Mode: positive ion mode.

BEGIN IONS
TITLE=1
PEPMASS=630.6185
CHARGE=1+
252.268 3 C17H34N+
264.268 37 C18H34N+
282.278 5 C18H36NO+
600.606 2 C41H78NO+ loss of CH2O
612.608 10 C42H78NO+ loss of H2O
630.618 100 C42H80NO2+ precursor
END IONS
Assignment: Ion formula C42H80NO2+; adduct and structure open. Class: Sphingolipids. (p = 1.00). Retention time: 475 s.

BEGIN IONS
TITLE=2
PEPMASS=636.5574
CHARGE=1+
263.236 2
337.274 30 C21H37O3+
339.290 33 C21H39O3+
601.520 100 C39H69O4+ loss of H2O + NH3
619.530 15 C39H71O5+ loss of NH3
636.558 29 C39H74NO5+ precursor
END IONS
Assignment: Lipid: DG 18:1_18:2 (C39H70O5, [M+NH4]+). Double-bond positions are not determined. Retention time: 463 s.

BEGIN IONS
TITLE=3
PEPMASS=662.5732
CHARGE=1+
147.117 4
271.251 2
289.254 5
313.279 5
337.277 9
339.290 31 C21H39O3+
345.279 5 C23H37O2+
363.289 24 C23H39O3+
365.303 9 C23H41O3+
367.317 2
495.262 3
525.897 5
551.326 4
560.935 4
627.535 100 C41H71O4+ loss of H2O + NH3
644.594 4
644.635 3
645.547 57 C41H73O5+ loss of NH3
662.572 68 C41H76NO5+ precursor
END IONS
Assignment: DG 18:1_20:3, C41H72O5, [M+NH4]+; diacylglycerol by its class-specific fragments. Retention time: 472 s.

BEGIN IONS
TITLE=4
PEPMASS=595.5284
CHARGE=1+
81.069 3
135.117 3
224.237 2
236.237 11
237.238 12
247.238 5
254.248 3
255.249 2
264.270 5
265.269 3
282.280 2
311.252 2
313.274 34 C19H37O3+
339.291 31 C21H39O3+
547.565 3
559.562 6
577.519 100 C37H69O4+ loss of H2O
577.578 48
595.532 79 C37H71O5+ precursor
END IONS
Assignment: C37H71O5+; most likely C37H70O5 as [M+H]+. No structure assigned. Class: Glycerolipids. (p = 0.99). Retention time: 482 s.

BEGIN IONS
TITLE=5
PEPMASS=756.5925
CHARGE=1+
184.073 9 C5H15NO4P+
322.347 2 C22H44N+
337.274 41 C21H37O3+
365.307 1
369.350 1
420.324 23 C22H47NO4P+
460.282 1
551.505 1
573.488 1
615.572 6 C41H75O3+ loss of C2H8NO4P
697.480 2
726.587 2
738.584 2
756.589 100 C43H83NO7P+ precursor
END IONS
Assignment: Ion formula C43H83NO7P+; adduct and structure open. Class: Glycerophospholipids. (p = 1.00). Retention time: 480 s.

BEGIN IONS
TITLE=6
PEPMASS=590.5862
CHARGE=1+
224.235 3
236.237 39 C16H30N+
238.253 1
250.252 12 C17H32N+
252.269 1
254.247 6 C16H32NO+
264.268 3 C18H34N+
268.263 2 C17H34NO+
354.380 1
560.571 2
572.575 9 C39H74NO+ loss of H2O
590.587 100 C39H76NO2+ precursor
END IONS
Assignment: Ion formula C39H76NO2+; adduct and structure open. Class: Sphingolipids. (p = 0.99). Retention time: 498 s.

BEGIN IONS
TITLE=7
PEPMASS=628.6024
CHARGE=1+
250.251 2 C17H32N+
252.267 2 C17H34N+
262.252 24 C18H32N+
264.267 18 C18H34N+
280.263 4 C18H34NO+
282.278 2 C18H36NO+
411.346 7
439.376 4
593.540 2
598.592 2 C41H76NO+ loss of CH2O
610.591 8 C42H76NO+ loss of H2O
628.601 100 C42H78NO2+ precursor
END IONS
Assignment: Ion formula C42H78NO2+; adduct and structure open. (p = 0.99). Retention time: 490 s.

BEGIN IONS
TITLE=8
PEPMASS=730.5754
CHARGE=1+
184.072 3 C5H15NO4P+
264.270 1
265.252 1
294.314 3 C20H40N+
307.302 2
339.290 54 C21H39O3+
392.293 24
462.295 1
589.558 5
712.566 1
728.214 2
730.575 100 C41H81NO7P+ precursor
END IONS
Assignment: Ion formula C41H81NO7P+; adduct and structure open. Class: Glycerophospholipids. (p = 1.00). Retention time: 469 s.

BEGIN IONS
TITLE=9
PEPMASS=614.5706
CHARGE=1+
264.268 8
313.274 14 C19H37O3+
327.288 2 C20H39O3+
341.305 18 C21H41O3+
579.536 100 C37H71O4+ loss of H2O + NH3
597.541 5
614.571 17 C37H76NO5+ precursor
END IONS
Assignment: [M+NH4]+ of C37H72O5. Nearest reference: DG 16:0_18:0; the fit is partial. The spectrum gives chain length, not branching or attachment site. (diacylglycerol). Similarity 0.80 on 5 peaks. Retention time: 505 s.

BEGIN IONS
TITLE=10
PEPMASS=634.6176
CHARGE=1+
248.239 2
250.253 4 C17H32N+
252.266 7
253.269 5
262.252 36 C18H32N+
264.268 48 C18H34N+
265.271 31
266.275 13
280.263 7 C18H34NO+
282.278 6 C18H36NO+
283.280 4
284.286 4
586.594 2
598.594 10 C41H76NO+ loss of 2 H2O
604.614 6
616.601 100 C41H78NO2+ loss of H2O
617.441 2
END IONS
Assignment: Lipid: Cer 41:2;O2 (C41H79NO3, [M+H]+). Retention time: 503 s.

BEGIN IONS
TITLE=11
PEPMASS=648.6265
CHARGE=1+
252.268 3 C17H34N+
264.269 18 C18H34N+
266.283 2 C18H36N+
282.277 2 C18H36NO+
284.294 2 C18H38NO+
342.313 1
384.383 1
612.614 2
618.617 5 C41H80NO2+ loss of CH2O
630.557 2
630.621 39 C42H80NO2+ loss of H2O
648.629 100 C42H82NO3+ precursor
END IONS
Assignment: Head-group and chain ions give ceramide: Cer 18:1;O2/24:1, C42H81NO3, [M+H]+. Double-bond positions are not determined. Retention time: 496 s.

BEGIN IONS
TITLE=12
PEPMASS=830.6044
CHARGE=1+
146.980 2
184.072 48 C5H15NO4P+
185.075 8
198.084 3
385.276 24 C28H35N+•
446.338 12
515.833 4
529.347 2
625.514 3
647.505 6 C43H67O4+ loss of C6H18NO3P
647.524 2
689.586 5 C47H77O3+ loss of C2H8NO4P
770.531 4
770.590 4
771.490 14
771.582 2
772.619 8
801.076 2
801.109 9
801.594 2
812.589 8 C49H83NO6P+ loss of H2O
830.606 100 C49H85NO7P+ precursor
END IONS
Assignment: Ion formula C49H85NO7P+; adduct and structure open. Class: Glycerophospholipids. (p = 0.99). Retention time: 471 s.

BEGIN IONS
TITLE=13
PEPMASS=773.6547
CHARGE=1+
184.073 14 C5H15NO4P+
264.268 3 C18H34N+
392.389 2 C26H50NO+
517.393 1
614.622 19 C42H80NO+ loss of C2H10NO5P
632.634 48 C42H82NO2+ loss of C2H8NO4P
712.598 2 C42H83NO5P+ loss of C2H7NO
755.642 7 C44H88N2O5P+ loss of H2O
773.652 100 C44H90N2O6P+ precursor
END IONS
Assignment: Ion formula C44H90N2O6P+; adduct and structure open. Class: Organic phosphoric acids and derivatives. (p = 1.00). Retention time: 501 s.

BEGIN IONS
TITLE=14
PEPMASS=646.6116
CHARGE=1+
250.253 2
252.268 6 C17H34N+
262.252 14 C18H32N+
264.267 33 C18H34N+
280.262 2
282.278 5 C18H36NO+
598.586 2
610.590 7 C42H76NO+ loss of 2 H2O
616.600 4 C41H78NO2+ loss of CH2O
628.602 84 C42H78NO2+ loss of H2O
646.612 100 C42H80NO3+ precursor
END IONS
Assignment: Level 3: Cer 42:3;O2 | C42H79NO3 | [M+H]+. Only the total of carbons and double bonds is known. Retention time: 491 s.

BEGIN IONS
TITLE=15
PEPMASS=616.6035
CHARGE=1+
236.236 1
238.253 1 C16H32N+
250.252 12 C17H32N+
262.253 29 C18H32N+
264.269 4 C18H34N+
265.270 1
268.263 3 C17H34NO+
280.263 4 C18H34NO+
354.376 2
586.596 1
598.591 7 C41H76NO+ loss of H2O
616.602 100 C41H78NO2+ precursor
END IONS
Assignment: Ion formula C41H78NO2+; adduct and structure open. Class: Fatty Acyls. (p = 1.00). Retention time: 498 s.

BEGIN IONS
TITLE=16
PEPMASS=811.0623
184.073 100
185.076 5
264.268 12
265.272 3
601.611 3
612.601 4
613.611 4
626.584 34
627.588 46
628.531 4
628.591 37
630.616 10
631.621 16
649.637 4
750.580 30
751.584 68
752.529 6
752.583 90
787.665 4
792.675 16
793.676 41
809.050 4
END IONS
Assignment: Unassigned. Retention time: 473 s.

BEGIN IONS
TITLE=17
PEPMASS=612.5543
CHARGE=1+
313.274 17 C19H37O3+
339.290 16 C21H39O3+
577.520 100 C37H69O4+ loss of H2O + NH3
595.531 2
612.557 8 C37H74NO5+ precursor
END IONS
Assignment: C37H74NO5+; most likely C37H70O5 as [M+NH4]+. No structure assigned. Class: Glycerolipids. (p = 0.98). Retention time: 483 s.

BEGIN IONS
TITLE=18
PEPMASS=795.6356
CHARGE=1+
184.072 1
612.569 14
736.562 27 C41H80NNaO6P+ loss of C3H9N
795.636 100 C44H89N2NaO6P+ precursor
END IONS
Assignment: C44H89N2NaO6P+; most likely C44H89N2O6P as [M+Na]+. No structure assigned. Class: Sphingolipids. (p = 0.95). Retention time: 463 s.

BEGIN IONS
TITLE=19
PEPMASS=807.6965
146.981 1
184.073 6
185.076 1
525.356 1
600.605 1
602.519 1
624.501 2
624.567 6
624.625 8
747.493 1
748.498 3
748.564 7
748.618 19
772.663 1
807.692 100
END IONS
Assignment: Unassigned. Retention time: 499 s.

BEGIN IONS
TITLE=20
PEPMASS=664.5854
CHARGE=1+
264.270 4
337.271 8 C21H37O3+
339.287 12 C21H39O3+
341.303 4
363.286 3
365.304 13 C23H41O3+
367.319 7 C23H43O3+
495.262 5
496.267 10
552.328 6
608.394 11
628.610 5
629.549 100 C41H73O4+ loss of H2O + NH3
646.612 18
647.555 18
END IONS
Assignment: Ion formula probably C41H78NO5+. Retention time: 493 s.

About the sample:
Run type: pooled QC
Dataset: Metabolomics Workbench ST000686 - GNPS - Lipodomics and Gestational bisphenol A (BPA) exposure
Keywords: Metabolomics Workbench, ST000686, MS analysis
